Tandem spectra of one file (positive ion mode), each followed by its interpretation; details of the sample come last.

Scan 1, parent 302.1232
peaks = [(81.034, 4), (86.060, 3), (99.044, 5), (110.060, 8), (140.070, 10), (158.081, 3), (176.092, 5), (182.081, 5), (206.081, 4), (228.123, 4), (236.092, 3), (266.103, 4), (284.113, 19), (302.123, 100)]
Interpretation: The ion is C13H20NO7+. Eluted at 35 s.
Peaks:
m/z 302.123 C13H20NO7+ precursor
m/z 284.113 C13H18NO6+ (H2O lost)
m/z 266.103 C13H16NO5+ (2 H2O lost)
m/z 236.092 C12H14NO4+ (CH6O3 lost)
m/z 228.123 C11H18NO4+ (C2H2O3 lost)
m/z 206.081 C11H12NO3+ (C2H8O4 lost)
m/z 182.081 C9H12NO3+ (C4H8O4 lost)
m/z 176.092 C7H14NO4+ (C6H6O3 lost)
m/z 158.081 C7H12NO3+ (C6H8O4 lost)
m/z 140.070 C7H10NO2+ (C6H10O5 lost)
m/z 110.060 C6H8NO+ (C7H12O6 lost)
m/z 99.044 C5H7O2+
m/z 86.060 C4H8NO+
m/z 81.034 C5H5O+

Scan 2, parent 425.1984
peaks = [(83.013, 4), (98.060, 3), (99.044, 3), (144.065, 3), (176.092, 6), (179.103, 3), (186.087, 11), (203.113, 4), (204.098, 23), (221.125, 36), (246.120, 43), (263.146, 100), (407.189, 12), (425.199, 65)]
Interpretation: Ion C14H29N6O9+, likely [M+H]+ of C14H28N6O9; structure open. Eluted at 29 s.
Peaks:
m/z 425.199 C14H29N6O9+ precursor
m/z 407.189 C14H27N6O8+ (H2O lost)
m/z 263.146 C8H19N6O4+ (C6H10O5 lost)
m/z 246.120 C8H16N5O4+ (C6H13NO5 lost)
m/z 221.125 C7H17N4O4+
m/z 204.098 C7H14N3O4+
m/z 203.113 C7H15N4O3+
m/z 186.087 C7H12N3O3+
m/z 176.092 C7H14NO4+

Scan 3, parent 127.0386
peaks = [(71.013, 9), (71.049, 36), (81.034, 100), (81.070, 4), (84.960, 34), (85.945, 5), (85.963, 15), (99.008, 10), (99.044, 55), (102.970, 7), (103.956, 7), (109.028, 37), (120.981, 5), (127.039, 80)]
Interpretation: The ion is C6H7O3+. Eluted at 23 s.
Peaks:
m/z 127.039 C6H7O3+ precursor
m/z 109.028 C6H5O2+ (H2O lost)
m/z 99.044 C5H7O2+ (CO lost)
m/z 99.008 C4H3O3+ (C2H4 lost)
m/z 81.034 C5H5O+ (CH2O2 lost)
m/z 71.049 C4H7O+ (C2O2 lost)
m/z 71.013 C3H3O2+ (C3H4O lost)

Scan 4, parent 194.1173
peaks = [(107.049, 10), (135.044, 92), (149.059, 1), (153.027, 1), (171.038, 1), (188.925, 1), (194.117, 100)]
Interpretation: The ion is C11H16NO2+. Eluted at 8 s.
Peaks:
m/z 194.117 C11H16NO2+ precursor
m/z 135.044 C8H7O2+ (C3H9N lost)
m/z 107.049 C7H7O+ (C4H9NO lost)

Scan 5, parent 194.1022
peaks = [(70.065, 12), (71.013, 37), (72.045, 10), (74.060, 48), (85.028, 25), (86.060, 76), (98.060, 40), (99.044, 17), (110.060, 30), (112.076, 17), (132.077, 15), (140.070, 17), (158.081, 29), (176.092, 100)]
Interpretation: Ion C7H16NO5+, likely [M+H]+ of C7H15NO5; structure open. Eluted at 27 s.
Peaks:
m/z 176.092 C7H14NO4+ (H2O lost)
m/z 158.081 C7H12NO3+ (2 H2O lost)
m/z 140.070 C7H10NO2+ (3 H2O lost)
m/z 112.076 C6H10NO+ (CH6O4 lost)
m/z 110.060 C6H8NO+ (CH8O4 lost)
m/z 99.044 C5H7O2+ (C2H9NO3 lost)
m/z 98.060 C5H8NO+ (C2H8O4 lost)
m/z 86.060 C4H8NO+ (C3H8O4 lost)
m/z 85.028 C4H5O2+ (C3H11NO3 lost)
m/z 74.060 C3H8NO+ (C4H8O4 lost)
m/z 72.045 C3H6NO+ (C4H10O4 lost)
m/z 71.013 C3H3O2+ (C4H13NO3 lost)
m/z 70.065 C4H8N+ (C3H8O5 lost)
Ranked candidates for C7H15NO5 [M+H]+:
N-Methylglucosamine, CNC(C=O)C(O)C(O)C(O)CO, p=0.08
RefChem:934833, CNC1C(O)OC(CO)C(O)C1O, p=0.04
something else, p=0.88

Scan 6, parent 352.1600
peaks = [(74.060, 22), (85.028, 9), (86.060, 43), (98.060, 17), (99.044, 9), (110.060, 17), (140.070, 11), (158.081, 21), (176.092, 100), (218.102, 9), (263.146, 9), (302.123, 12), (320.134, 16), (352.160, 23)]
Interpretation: The ion is C14H26NO9+. Likely class: Organooxygen compounds. Eluted at 28 s.
Peaks:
m/z 352.160 C14H26NO9+ precursor
m/z 320.134 C13H22NO8+ (CH4O lost)
m/z 302.123 C13H20NO7+ (CH6O2 lost)
m/z 218.102 C9H16NO5+ (C5H10O4 lost)
m/z 176.092 C7H14NO4+ (C7H12O5 lost)
m/z 158.081 C7H12NO3+ (C7H14O6 lost)
m/z 140.070 C7H10NO2+
m/z 110.060 C6H8NO+
m/z 99.044 C5H7O2+
m/z 98.060 C5H8NO+
m/z 86.060 C4H8NO+
m/z 85.028 C4H5O2+
m/z 74.060 C3H8NO+

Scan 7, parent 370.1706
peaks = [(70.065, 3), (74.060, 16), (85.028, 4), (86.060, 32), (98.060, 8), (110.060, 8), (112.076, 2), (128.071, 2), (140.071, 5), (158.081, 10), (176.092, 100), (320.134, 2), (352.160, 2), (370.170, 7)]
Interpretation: The ion is C14H28NO10+. Likely class: Organooxygen compounds. Eluted at 35 s.
Peaks:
m/z 370.170 C14H28NO10+ precursor
m/z 176.092 C7H14NO4+ (C7H14O6 lost)
m/z 158.081 C7H12NO3+
m/z 140.071 C7H10NO2+
m/z 110.060 C6H8NO+
m/z 98.060 C5H8NO+
m/z 86.060 C4H8NO+
m/z 85.028 C4H5O2+
m/z 74.060 C3H8NO+

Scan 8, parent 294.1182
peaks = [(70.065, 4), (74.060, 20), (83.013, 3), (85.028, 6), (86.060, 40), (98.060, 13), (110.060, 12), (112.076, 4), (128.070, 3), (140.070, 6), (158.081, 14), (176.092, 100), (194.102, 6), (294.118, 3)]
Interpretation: Ion C11H20NO8+, likely [M+H]+ of C11H19NO8; structure open. Eluted at 27 s.
Peaks:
m/z 294.118 C11H20NO8+ precursor
m/z 194.102 C7H16NO5+ (C4H4O3 lost)
m/z 176.092 C7H14NO4+ (C4H6O4 lost)
m/z 158.081 C7H12NO3+ (C4H8O5 lost)
m/z 140.070 C7H10NO2+ (C4H10O6 lost)
m/z 112.076 C6H10NO+ (C5H10O7 lost)
m/z 110.060 C6H8NO+ (C5H12O7 lost)
m/z 98.060 C5H8NO+ (C6H12O7 lost)
m/z 86.060 C4H8NO+
m/z 85.028 C4H5O2+
m/z 74.060 C3H8NO+
m/z 70.065 C4H8N+

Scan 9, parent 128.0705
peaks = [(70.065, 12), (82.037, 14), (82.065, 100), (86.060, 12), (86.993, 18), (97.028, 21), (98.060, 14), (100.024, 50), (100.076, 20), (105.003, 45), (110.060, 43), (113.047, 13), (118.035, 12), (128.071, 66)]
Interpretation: The ion is C6H10NO2+. Eluted at 24 s.
Peaks:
m/z 128.071 C6H10NO2+ precursor
m/z 110.060 C6H8NO+ (H2O lost)
m/z 100.076 C5H10NO+ (CO lost)
m/z 98.060 C5H8NO+ (CH2O lost)
m/z 97.028 C5H5O2+ (CH5N lost)
m/z 86.060 C4H8NO+ (C2H2O lost)
m/z 82.065 C5H8N+ (CH2O2 lost)
m/z 70.065 C4H8N+ (C2H2O2 lost)

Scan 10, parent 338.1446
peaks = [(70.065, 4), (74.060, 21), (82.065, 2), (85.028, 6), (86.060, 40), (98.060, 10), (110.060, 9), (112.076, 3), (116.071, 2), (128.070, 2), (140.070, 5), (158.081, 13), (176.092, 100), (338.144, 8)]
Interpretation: The ion is C13H24NO9+. Eluted at 32 s.
Peaks:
m/z 338.144 C13H24NO9+ precursor
m/z 176.092 C7H14NO4+ (C6H10O5 lost)
m/z 158.081 C7H12NO3+ (C6H12O6 lost)
m/z 140.070 C7H10NO2+ (C6H14O7 lost)
m/z 110.060 C6H8NO+
m/z 98.060 C5H8NO+
m/z 86.060 C4H8NO+
m/z 85.028 C4H5O2+
m/z 74.060 C3H8NO+
m/z 70.065 C4H8N+

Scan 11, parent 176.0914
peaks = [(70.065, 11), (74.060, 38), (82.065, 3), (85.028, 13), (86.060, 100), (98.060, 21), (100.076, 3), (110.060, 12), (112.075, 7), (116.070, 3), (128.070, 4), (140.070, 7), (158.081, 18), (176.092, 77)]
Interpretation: The ion is C7H14NO4+. Likely class: Organooxygen compounds. Possibly an in-source product of scan 5. Eluted at 25 s.
Peaks:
m/z 176.092 C7H14NO4+ precursor
m/z 158.081 C7H12NO3+ (H2O lost)
m/z 140.070 C7H10NO2+ (2 H2O lost)
m/z 128.070 C6H10NO2+ (CH4O2 lost)
m/z 112.075 C6H10NO+ (CH2O2 + H2O lost)
m/z 110.060 C6H8NO+ (CH6O3 lost)
m/z 98.060 C5H8NO+ (C2H6O3 lost)
m/z 86.060 C4H8NO+ (C3H6O3 lost)
m/z 85.028 C4H5O2+ (C3H9NO2 lost)
m/z 74.060 C3H8NO+ (C4H6O3 lost)
m/z 70.065 C4H8N+ (C3H6O4 lost)

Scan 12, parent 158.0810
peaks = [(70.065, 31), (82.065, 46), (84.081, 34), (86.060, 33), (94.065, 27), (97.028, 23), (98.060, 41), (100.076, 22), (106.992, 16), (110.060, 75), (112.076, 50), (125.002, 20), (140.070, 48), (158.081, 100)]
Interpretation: The ion is C7H12NO3+. May be an in-source fragment of scan 6. Eluted at 26 s.
Peaks:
m/z 158.081 C7H12NO3+ precursor
m/z 140.070 C7H10NO2+ (H2O lost)
m/z 112.076 C6H10NO+ (CH2O2 lost)
m/z 110.060 C6H8NO+ (CH4O2 lost)
m/z 100.076 C5H10NO+ (C2H2O2 lost)
m/z 98.060 C5H8NO+ (C2H4O2 lost)
m/z 97.028 C5H5O2+ (C2H7NO lost)
m/z 94.065 C6H8N+ (CH2O2 + H2O lost)
m/z 86.060 C4H8NO+ (C3H4O2 lost)
m/z 84.081 C5H10N+ (C2H2O3 lost)
m/z 82.065 C5H8N+ (C2H4O3 lost)
m/z 70.065 C4H8N+ (C3H4O3 lost)

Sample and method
MS platform: Q Exactive
Sample metadata: run type: standard; method: Q Exactive, Scherzo column
Data set: Fungal symbiont annotation validation
